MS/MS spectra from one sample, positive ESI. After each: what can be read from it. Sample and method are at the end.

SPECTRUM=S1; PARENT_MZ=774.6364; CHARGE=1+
774.6310,100 = precursor
184.0719,14 = C5H15NO4P+
772.1504,2
633.5253,1 = C36H74O6P+ loss of C8H15NO
185.0769,1
744.5496,1
ID: Lipid: PC O-36:1 (C44H88NO7P, [M+H]+). Observed at 7.6 min.

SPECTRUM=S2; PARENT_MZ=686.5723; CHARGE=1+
686.5734,100 = precursor
669.5428,41 = C43H73O5+ loss of NH3
339.2870,32 = C21H39O3+
651.5361,26 = C43H71O4+ loss of H2O + NH3
313.2609,23
387.2902,15 = C25H39O3+
651.5668,12
287.2379,6 = C20H31O+
551.4855,6 = C38H63O2+ loss of C5H13NO3
215.1743,5
365.3122,4
361.2748,4 = C23H37O3+
295.2403,4 = C22H31+
313.2922,2
ID: The ion is C43H76NO5+. Likely class: Glycerolipids. Observed at 7.8 min.

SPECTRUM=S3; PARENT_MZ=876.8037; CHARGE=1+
876.7924,100 = precursor
603.5396,12
102.1285,11
577.5204,10 = C37H69O4+
575.5056,7 = C37H67O4+
620.5329,6 = C39H72O5+•
619.5277,5 = C39H71O5+
594.5048,3 = C36H68NO5+
859.7244,3
100.1121,3
563.5320,3
88.1118,2
816.6487,2
873.9405,2
ID: The ion is C55H106NO6+. Likely class: Glycerolipids. Observed at 10.0 min.

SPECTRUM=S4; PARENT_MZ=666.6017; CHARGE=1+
631.5657,100 = C41H75O4+ loss of H2O + NH3
666.6011,57 = precursor
365.3052,38 = C23H41O3+
341.3054,35 = C21H41O3+
367.3207,7 = C23H43O3+
339.2907,7 = C21H39O3+
649.5806,6 = C41H77O5+ loss of NH3
369.3381,3
291.2690,2
ID: [M+NH4]+ of DG 18:0_20:2, C41H76O5 (rule-based lipid annotation). Observed at 8.6 min.

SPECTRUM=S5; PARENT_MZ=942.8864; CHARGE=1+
942.8774,100 = precursor
685.6136,24 = C45H81O4+
601.5209,19 = C39H69O4+
575.5046,18 = C37H67O4+
603.5369,16 = C39H71O4+
659.5992,15 = C43H79O4+
657.5847,11 = C43H77O4+
577.5198,6 = C37H69O4+
925.8547,3 = C61H113O5+ loss of NH3
621.6166,2 = C41H81O3+
629.5505,2 = C41H73O4+
605.5505,1 = C39H73O4+
593.5874,1
641.5923,1
ID: Ion C61H116NO5+, likely [M+NH4]+ of C61H112O5; structure open. Likely class: Glycerolipids. Observed at 11.5 min.

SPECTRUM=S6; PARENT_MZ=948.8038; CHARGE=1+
948.8041,100 = precursor
603.5347,17 = C39H71O4+
627.5306,8 = C41H71O4+
651.5341,4 = C43H71O4+
647.4943,3 = C42H65NO4+•
647.5200,2 = C40H71O6+
601.5186,2 = C39H69O4+
931.7584,2
88.1134,2
633.6118,2
931.7917,2 = C61H105NO5+•
311.2390,2 = C22H31O+
341.3029,2 = C21H41O3+
649.5046,2
ID: Ion C61H106NO6+, likely [M+NH4]+ of C61H102O6; structure open. Likely class: Glycerolipids. Observed at 10.4 min.

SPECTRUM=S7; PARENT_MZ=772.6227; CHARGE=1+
772.6216,100 = precursor
184.0729,17 = C5H15NO4P+
631.5657,13 = C41H75O4+ loss of C3H12NO3P
ID: Ion C44H87NO7P+, likely [M+H]+ of C44H86NO7P; structure open. Likely class: Glycerophospholipids. Observed at 7.6 min.

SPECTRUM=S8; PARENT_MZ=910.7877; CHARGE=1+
910.7845,100 = precursor
828.7146,24 = C53H96O6+•
589.5200,12 = C38H69O4+
563.5040,7 = C36H67O4+
893.7589,6 = C58H101O6+ loss of NH3
565.5218,5
623.5018,4 = C41H67O4+
611.4993,3 = C40H67O4+
591.5380,3
613.5192,3 = C40H69O4+
637.5229,2 = C42H69O4+
625.5220,2 = C41H69O4+
651.5334,2 = C43H71O4+
603.5447,1
ID: Ion C58H104NO6+, likely [M+NH4]+ of C58H100O6; structure open. Likely class: Glycerolipids. Observed at 10.3 min.

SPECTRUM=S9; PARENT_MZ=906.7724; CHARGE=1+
906.7619,100
871.7388,82 = C55H99O7+ loss of H2O + NH3
615.4970,63
591.4967,42 = C37H67O5+
575.5032,27 = C37H67O4+
853.7247,5 = C55H97O6+ loss of 2 H2O + NH3
589.4769,5
889.7253,4
617.5168,3
821.7200,3
589.5076,3
573.4928,3
279.2350,2
838.6933,2
ID: Ion formula probably C55H104NO8+. Observed at 8.2 min.

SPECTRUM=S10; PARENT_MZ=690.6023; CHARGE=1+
673.5809,100 = C43H77O5+ loss of NH3
690.6019,94 = precursor
655.5640,69 = C43H75O4+ loss of H2O + NH3
341.3092,63 = C24H39N+•
389.3052,41 = C25H41O3+
297.2496,15
575.5121,10
315.2731,8
672.6460,6
341.3385,6
264.2646,5
630.5646,4
575.4918,4
575.5348,4
ID: The ion is C43H80NO5+. Likely class: Glycerolipids. Observed at 8.5 min.

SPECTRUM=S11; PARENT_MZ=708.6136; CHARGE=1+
708.6160,100 = precursor
435.3477,25 = C27H47O4+
575.5053,23 = C37H67O4+ loss of C6H15NO2
411.3492,20 = C25H47O4+
409.3304,15 = C25H45O4+
603.5383,8
491.4109,7 = C31H55O4+
59.0630,6
519.4431,5 = C33H59O4+ loss of C10H23NO2
437.3649,5 = C27H49O4+
547.4734,4 = C35H63O4+ loss of C8H19NO2
549.4957,4
463.3820,4
521.4587,3 = C33H61O4+ loss of C10H21NO2
ID: The ion is C43H82NO6+. Likely class: Glycerolipids. Observed at 8.9 min.

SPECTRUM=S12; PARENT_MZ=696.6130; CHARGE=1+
696.6185,100 = precursor
577.5169,31 = C37H69O4+ loss of C5H13NO2
581.5447,28
423.3473,28 = C26H47O4+
678.6812,26
397.3318,25 = C24H45O4+
369.3529,10 = C27H45+
591.5485,4
437.3669,4
523.4724,4 = C33H63O4+ loss of C9H19NO2
661.6140,3
425.3601,3 = C26H49O4+
409.3324,3 = C25H45O4+
579.5466,3 = C41H71O+ loss of CH11NO5
ID: Lipid: TG 39:1 (C42H78O6, [M+NH4]+). Observed at 9.1 min.

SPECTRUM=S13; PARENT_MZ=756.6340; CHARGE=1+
756.6294,100 = precursor
483.3644,100 = C28H51O6+
721.5964,44 = C44H81O7+ loss of H2O + NH3
615.5601,42 = C37H75O6+ loss of C7H11NO2
393.2960,41
364.2897,30
739.6323,28
363.2841,26
365.3026,25 = C23H41O3+
551.5156,22
227.1283,21 = C12H19O4+
184.0704,21
551.4984,20
392.2917,17
ID: The ion is C44H86NO8+. Likely class: Glycerolipids. Observed at 7.6 min.

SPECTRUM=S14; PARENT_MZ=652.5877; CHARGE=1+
617.5514,100 = C40H73O4+ loss of H2O + NH3
339.2896,33 = C21H39O3+
353.3049,27 = C22H41O3+
355.3231,15
337.2732,10 = C21H37O3+
341.3105,7
351.2875,5 = C22H39O3+
635.5580,3
635.5238,3
634.6334,2
ID: DG 37:2, C40H74O5, [M+NH4]+; diacylglycerol by its class-specific fragments. Observed at 8.4 min.

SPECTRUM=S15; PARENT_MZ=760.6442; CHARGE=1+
760.6464,100 = precursor
184.0719,29 = C9H12O4+•
573.4857,18 = C37H65O4+ loss of C10H21NO2
601.5162,16 = C39H69O4+ loss of C8H17NO2
487.3790,12 = C31H51O4+
743.6237,10
549.4958,9
465.3943,9 = C29H53O4+
515.4210,8
463.3836,8
519.4385,8 = C33H59O4+
489.3934,7 = C31H53O4+
545.4622,7
439.3867,7
ID: Formula only (level 4): ion C47H86NO6+; adduct uncertain. Observed at 9.2 min.

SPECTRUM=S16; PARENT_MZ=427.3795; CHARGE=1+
185.1166,100 = C10H17O3+
427.3750,63 = precursor
139.1111,40 = C9H15O+
344.9870,32
323.0485,23
410.2246,19
88.1157,16
345.2325,11
101.0566,10
315.2556,10
121.1019,9 = C9H13+
344.1750,8
81.0815,7
102.1282,7
ID: Ion C26H51O4+, likely [M+H]+ of C26H50O4; structure open. Likely class: Fatty Acyls. Observed at 17.3 min.
Candidates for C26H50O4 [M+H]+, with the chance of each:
- Dioctyl sebacate, CCCCCCCCOC(=O)CCCCCCCCC(=O)OCCCCCCCC (0.27)
- bis (2ethylhexyl) sebacate, CCCCC(CC)COC(=O)CCCCCCCCC(=O)OCC(CC)CCCC (0.07)
- other (0.66)

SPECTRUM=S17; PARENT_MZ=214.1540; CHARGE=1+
197.1285,100 = C10H17N2O2+ loss of NH3
214.1542,91 = precursor
113.0340,50 = C4H5N2O2+ loss of C6H15N
155.0807,45 = C7H11N2O2+ loss of C3H9N
127.0857,39 = C6H11N2O+ loss of C4H9NO
197.0913,13
85.0407,12 = C3H5N2O+ loss of C7H15NO
197.1522,8
140.9952,5
128.0925,4
84.0808,4 = C5H10N+ loss of C5H10N2O2
112.9206,4
172.1094,4
85.0514,4
ID: Ion formula probably C10H20N3O2+. Observed at 18.5 min.

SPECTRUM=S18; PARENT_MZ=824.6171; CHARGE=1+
683.5999,100 = C45H79O4+ loss of C2H8NO4P
789.6739,51
551.4512,19
88.1125,18 = C5H14N+
397.3659,16 = C25H49O3+
525.4238,15 = C28H62O6P+
533.4035,15
807.6636,14
764.4750,14
493.3801,13 = C30H54O3P+
577.5027,13
465.3575,13 = C28H49O5+
495.4236,10
589.4846,10 = C37H65O5+
ID: Lipid: PE 42:4 (C47H86NO8P, [M+H]+). Only the total of carbons and double bonds is known. Observed at 8.1 min.

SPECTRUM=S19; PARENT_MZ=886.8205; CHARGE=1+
886.8197,100 = precursor
603.5361,51 = C39H71O4+
537.5246,32 = C35H69O3+
601.5125,25
869.7972,22 = C57H105O5+ loss of NH3
629.5446,19
613.5564,18 = C41H73O3+
628.5425,10 = C41H72O4+•
627.5372,8
600.5084,5
587.5425,4 = C39H71O3+
589.5520,3 = C39H73O3+
599.5079,3
563.5396,2
ID: Ion formula probably C57H108NO5+. Observed at 10.9 min.

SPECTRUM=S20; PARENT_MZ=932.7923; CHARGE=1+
932.7913,100 = precursor
617.5101,29 = C39H69O5+
615.4990,27 = C39H67O5+
897.7575,20 = C57H101O7+ loss of H2O + NH3
915.7631,20 = C57H103O8+ loss of NH3
633.5073,19 = C39H69O6+
619.5295,12 = C39H71O5+
603.5328,9 = C39H71O4+
601.5212,6 = C39H69O4+
773.6312,6 = C48H85O7+ loss of C9H21NO
879.7426,3 = C57H99O6+ loss of 2 H2O + NH3
631.4929,3 = C39H67O6+
491.3694,2
279.2324,1 = C18H31O2+
ID: Ion formula probably C57H106NO8+. Observed at 8.8 min.

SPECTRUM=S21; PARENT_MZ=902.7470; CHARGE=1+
902.7432,100 = precursor
603.4616,34 = C37H63O6+
629.4782,29 = C39H65O6+
631.4934,23 = C39H67O6+
885.7172,21 = C55H97O8+ loss of NH3
575.5023,21 = C37H67O4+
605.4775,12 = C37H65O6+
293.2121,7 = C18H29O3+
577.5181,6 = C37H69O4+
867.7177,3
867.6918,2
585.4509,1
884.7576,1
843.6249,1
ID: The ion is C55H100NO8+. Likely class: Glycerolipids. Observed at 8.7 min.

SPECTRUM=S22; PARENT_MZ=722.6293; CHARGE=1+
722.6303,100 = precursor
423.3488,21 = C26H47O4+
449.3624,15 = C28H49O4+
575.5061,13 = C37H67O4+ loss of C7H17NO2
425.3629,12 = C26H49O4+
603.5350,11 = C39H71O4+ loss of C5H13NO2
451.3806,7 = C28H51O4+
577.5218,4 = C37H69O4+ loss of C7H15NO2
549.4867,4 = C35H65O4+ loss of C9H19NO2
477.3909,4 = C30H53O4+
547.4762,3
607.5687,3
561.4888,3 = C36H65O4+ loss of C8H19NO2
463.3834,3
ID: Level 3: TG 41:2 | C44H80O6 | [M+NH4]+. Only the total of carbons and double bonds is known. Observed at 9.1 min.

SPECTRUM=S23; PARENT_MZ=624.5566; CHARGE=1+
589.5213,100 = C38H69O4+ loss of H2O + NH3
624.5590,57 = precursor
339.2899,33 = C21H39O3+
325.2745,27 = C20H37O3+
327.2914,24
337.2729,19 = C21H37O3+
607.5294,10 = C38H71O5+ loss of NH3
351.2903,2
311.2593,2
ID: The ion is C38H74NO5+. Likely class: Glycerolipids. Observed at 7.8 min.

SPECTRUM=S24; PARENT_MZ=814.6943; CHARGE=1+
814.6910,100 = precursor
517.4264,11 = C33H57O4+
599.5047,11 = C39H67O4+
797.6674,10 = C51H89O6+ loss of NH3
519.4424,7 = C33H59O4+
597.4871,6 = C39H65O4+
541.4337,4
625.5188,4 = C41H69O4+ loss of C10H23NO2
467.4066,4 = C29H55O4+
493.4272,3
515.4086,3 = C33H55O4+
573.4866,2 = C37H65O4+
779.6549,2 = C51H87O5+ loss of H2O + NH3
569.4573,2 = C37H61O4+
ID: The ion is C51H92NO6+. Likely class: Glycerolipids. Observed at 9.6 min.

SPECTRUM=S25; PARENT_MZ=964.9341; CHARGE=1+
964.9266,100 = precursor
663.6272,33 = C43H83O4+
579.5336,29 = C37H71O4+
691.6594,28 = C45H87O4+
551.5031,4 = C35H67O4+
607.5659,1 = C39H75O4+
635.5956,1
ID: Ion formula probably C61H122NO6+. Observed at 11.9 min.

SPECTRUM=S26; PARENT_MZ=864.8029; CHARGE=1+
864.7979,100 = precursor
88.1131,36
577.5198,7 = C37H69O4+
605.5464,2 = C39H73O4+
551.5057,1
584.4694,1
861.9359,1
ID: The ion is C54H106NO6+. Likely class: Glycerolipids. Observed at 10.1 min.

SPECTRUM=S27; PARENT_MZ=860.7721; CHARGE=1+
860.7628,100 = precursor
88.1126,15
549.4891,11 = C35H65O4+
575.5039,9 = C37H67O4+
601.5221,5 = C39H69O4+
603.5264,2
843.7009,2
843.7300,2
573.4830,1 = C37H65O4+
547.4722,1 = C35H63O4+
573.5047,1 = C34H69O6+
603.5536,1 = C36H75O6+
615.4931,1
587.4675,1
ID: The ion is C54H102NO6+. Likely class: Glycerolipids. Observed at 9.7 min.

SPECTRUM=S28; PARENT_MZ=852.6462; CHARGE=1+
852.6588,100
711.6265,60 = C47H83O4+ loss of C2H8NO4P
493.3911,31 = C30H53O5+
817.7028,15
817.6710,14
561.4459,13 = C35H62O3P+
523.4682,12 = C33H63O4+
607.4786,10
579.4501,9 = C35H64O4P+
425.3990,9 = C27H53O3+
799.6723,8
603.5396,6
579.4786,5
524.4758,5
ID: Lipid: PE 44:4 (C49H90NO8P, [M+H]+). Observed at 8.5 min.

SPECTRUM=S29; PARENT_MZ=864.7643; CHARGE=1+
864.7649,100 = precursor
591.4974,36 = C37H67O5+
577.5177,18 = C37H69O4+
549.4865,15 = C35H65O4+
551.4995,15 = C35H67O4+
573.4874,11
847.7391,9 = C53H99O7+ loss of NH3
565.4807,8 = C35H65O5+
547.4693,6 = C35H63O4+
829.7252,4 = C53H97O6+ loss of H2O + NH3
575.5012,4 = C37H67O4+
603.5355,3 = C39H71O4+
593.5193,2
619.5267,2 = C39H71O5+
ID: The ion is C53H102NO7+. Likely class: Glycerolipids. Observed at 9.7 min.

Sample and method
Sample origin: Homo sapiens
Sample: material: plasma
Title: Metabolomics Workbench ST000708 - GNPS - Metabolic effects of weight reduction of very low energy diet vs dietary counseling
